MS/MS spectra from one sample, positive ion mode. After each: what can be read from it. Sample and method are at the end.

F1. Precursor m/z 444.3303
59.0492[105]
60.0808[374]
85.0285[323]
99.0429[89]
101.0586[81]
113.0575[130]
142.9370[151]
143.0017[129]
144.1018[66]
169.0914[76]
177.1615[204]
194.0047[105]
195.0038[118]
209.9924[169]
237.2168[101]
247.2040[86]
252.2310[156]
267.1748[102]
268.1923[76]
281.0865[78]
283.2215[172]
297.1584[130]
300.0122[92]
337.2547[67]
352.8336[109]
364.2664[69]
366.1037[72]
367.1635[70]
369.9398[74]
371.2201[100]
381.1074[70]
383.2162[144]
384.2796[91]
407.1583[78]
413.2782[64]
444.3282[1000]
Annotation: Fragments are those of a acylcarnitine. Mass fits CAR 17:1;O2, C24H45NO6, as [M+H]+.
Peak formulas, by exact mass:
- m/z 444.3282 precursor
- m/z 252.2310 C16H30NO+
- m/z 144.1018 C7H14NO2+
- m/z 99.0429 C5H7O2+
- m/z 85.0285 C4H5O2+
- m/z 60.0808 C3H10N+
- m/z 59.0492 C3H7O+

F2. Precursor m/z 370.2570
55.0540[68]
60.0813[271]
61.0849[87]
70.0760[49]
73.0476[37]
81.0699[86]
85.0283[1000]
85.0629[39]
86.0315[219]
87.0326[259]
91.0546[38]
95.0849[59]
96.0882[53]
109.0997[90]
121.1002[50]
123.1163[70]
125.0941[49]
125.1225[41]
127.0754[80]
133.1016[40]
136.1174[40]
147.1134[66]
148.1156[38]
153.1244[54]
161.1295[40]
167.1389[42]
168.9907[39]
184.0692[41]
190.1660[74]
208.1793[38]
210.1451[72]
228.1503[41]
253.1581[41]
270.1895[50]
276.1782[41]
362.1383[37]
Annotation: Fragments are those of a acylcarnitine. Mass fits CAR 13:2;O, C20H35NO5, as [M+H]+.
Peak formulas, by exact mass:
- m/z 253.1581 C18H21O+
- m/z 133.1016 C10H13+
- m/z 127.0754 C7H11O2+
- m/z 123.1163 C9H15+
- m/z 121.1002 C9H13+
- m/z 95.0849 C7H11+
- m/z 85.0283 C4H5O2+
- m/z 81.0699 C6H9+
- m/z 60.0813 C3H10N+
- m/z 55.0540 C4H7+

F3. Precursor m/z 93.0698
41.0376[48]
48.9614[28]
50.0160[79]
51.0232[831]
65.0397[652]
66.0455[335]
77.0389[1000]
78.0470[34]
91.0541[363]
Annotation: Composition C7H9+; not identified further.
Peak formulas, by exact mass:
- m/z 77.0389 C6H5+ (CH4 lost)
- m/z 51.0232 C4H3+ (C3H6 lost)
- m/z 41.0376 C3H5+ (C4H4 lost)

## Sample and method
Organism: Homo sapiens
MS platform: 6545 Q-TOF LC/MS
Project: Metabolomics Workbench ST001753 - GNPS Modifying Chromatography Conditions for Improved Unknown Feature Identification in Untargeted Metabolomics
